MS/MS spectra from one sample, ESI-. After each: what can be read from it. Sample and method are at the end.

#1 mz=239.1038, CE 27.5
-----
58.0298 <100> <C2H4NO->
239.1038 <100> <C11H15N2O4- (precursor)>
138.0561 <65> <C7H8NO2->
179.0826 <58> <C9H11N2O2->
152.0717 <55> <C8H10NO2->
221.0932 <54> <C11H13N2O3->
162.0560 <26> <C9H8NO2->
237.0882 <24>
166.0508 <21> <C8H8NO3->
108.0454 <16> <C6H6NO->
100.0405 <8> <C4H6NO2->
132.0454 <8> <C8H6NO->
197.0932 <8> <C9H13N2O3->
136.0404 <7> <C7H6NO2->
194.0822 <7> <C10H12NO3->
122.0612 <6> <C7H8NO->
195.0772 <6> <C9H11N2O3->
-----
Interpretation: The ion is C11H15N2O4-.

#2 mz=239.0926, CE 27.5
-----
59.0139 <100> <C2H3O2->
195.1027 <41> <C11H15O3->
239.0925 <28> <C12H15O5- (precursor)>
141.0557 <12> <C7H9O3->
177.0920 <5> <C11H13O2->
151.1127 <5> <C10H15O->
97.0659 <5> <C6H9O->
109.0658 <4> <C7H9O->
135.0813 <4> <C9H11O->
-----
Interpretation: Likely formula C12H16O5 ([M-H]-, ion C12H15O5-).
Possible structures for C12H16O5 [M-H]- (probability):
  O=C(O)CC=CCC1C(=O)CCC1CC(=O)O (in silico): 12%
  2-carboxyethyl-5-furanpentanoic acid, O=C(O)CCCCc1ccc(CCC(=O)O)o1: 7%
  O=C(O)CC1CCC2OC3CC2(CCC3=O)O1: 7%
  O=C(O)CC1CCC2OC3CC2(CC2OC23)O1: 5%
  3-methyl-5-carboxypropyl-2-furanpropanoic acid, Cc1cc(CCCC(=O)O)oc1CCC(=O)O: 3%
  none of these: 66%

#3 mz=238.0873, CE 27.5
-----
210.0926 <100> <C14H12NO->
238.0881 <70> <C15H12NO2- (precursor)>
104.0508 <24> <C7H6N->
132.0454 <20> <C8H6NO->
117.0344 <15> <C8H5O->
220.0765 <14> <C15H10NO->
102.0349 <13> <C7H4N->
135.0453 <12> <C8H7O2->
160.0406 <5> <C9H6NO2->
121.0294 <4> <C7H5O2->
-----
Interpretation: Likely formula C15H13NO2 ([M-H]-, ion C15H12NO2-).
Possible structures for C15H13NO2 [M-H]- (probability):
  2,5-diphenyl-3H-1,3-oxazol-2-ol, OC1(c2ccccc2)NC=C(c2ccccc2)O1: 5%
  N-[(1S)-2-oxo-1-phenylethyl]benzamide, O=CC(NC(=O)c1ccccc1)c1ccccc1: 5%
  none of these: 90%

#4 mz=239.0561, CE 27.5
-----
179.0349 <100> <C9H7O4->
239.0562 <67> <C11H11O6- (precursor)>
137.0244 <53> <C7H5O3->
136.0166 <43> <C7H4O3-•>
93.0345 <41> <C6H5O->
59.0138 <36> <C2H3O2->
92.0269 <9>
101.0243 <9> <C4H5O3->
107.0501 <7> <C7H7O->
71.0137 <6> <C3H3O2->
151.0401 <6> <C8H7O3->
149.0606 <6> <C9H9O2->
-----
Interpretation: The ion is C11H11O6-. Likely class: Benzene and substituted derivatives.

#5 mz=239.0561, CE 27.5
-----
179.0350 <100> <C9H7O4->
239.0561 <94> <C11H11O6- (precursor)>
177.0557 <63> <C10H9O3->
149.0608 <50> <C9H9O2->
107.0502 <38> <C7H7O->
133.0660 <20> <C9H9O->
195.0662 <9> <C10H11O4->
167.0351 <8>
121.0294 <7> <C7H5O2->
87.0088 <6> <C3H3O3->
106.0424 <6>
-----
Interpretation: [M-H]-, C11H12O6, OC(=O)C(O)(CC(=O)O)Cc1ccc(O)cc1, Eucomic acid [level 2]. Class: Phenylpropanoids and polyketides / Phenylpropanoic acids.

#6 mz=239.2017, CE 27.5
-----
239.2017 <100> <C15H27O2- (precursor)>
59.0138 <6> <C2H3O2->
60.0213 <1>
69.9189 <1>
101.0139 <1>
117.8373 <1>
167.1452 <1> <C11H19O->
183.8025 <1>
221.1917 <1> <C15H25O->
70.8772 <1>
-----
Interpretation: Likely formula C15H28O2 ([M-H]-, ion C15H27O2-).

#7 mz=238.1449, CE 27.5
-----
211.1341 <100> <C12H19O3->
183.1392 <9> <C11H19O2->
-----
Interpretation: Likely formula C13H21NO3 ([M-H]-, ion C13H20NO3-).

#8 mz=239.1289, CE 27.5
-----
195.1390 <100> <C12H19O2->
239.1286 <9> <C13H19O4- (precursor)>
177.1283 <4> <C12H17O->
59.0138 <4> <C2H3O2->
-----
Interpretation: Likely formula C13H20O4 ([M-H]-, ion C13H19O4-).

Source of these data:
Source given for the study: Taxus wallichiana var. chinensis
Mass spectrometer: Q Exactive
Dataset: Reference metabolome of Taxus wallichiana var. chinensis, several tissues, redundant spectra removed
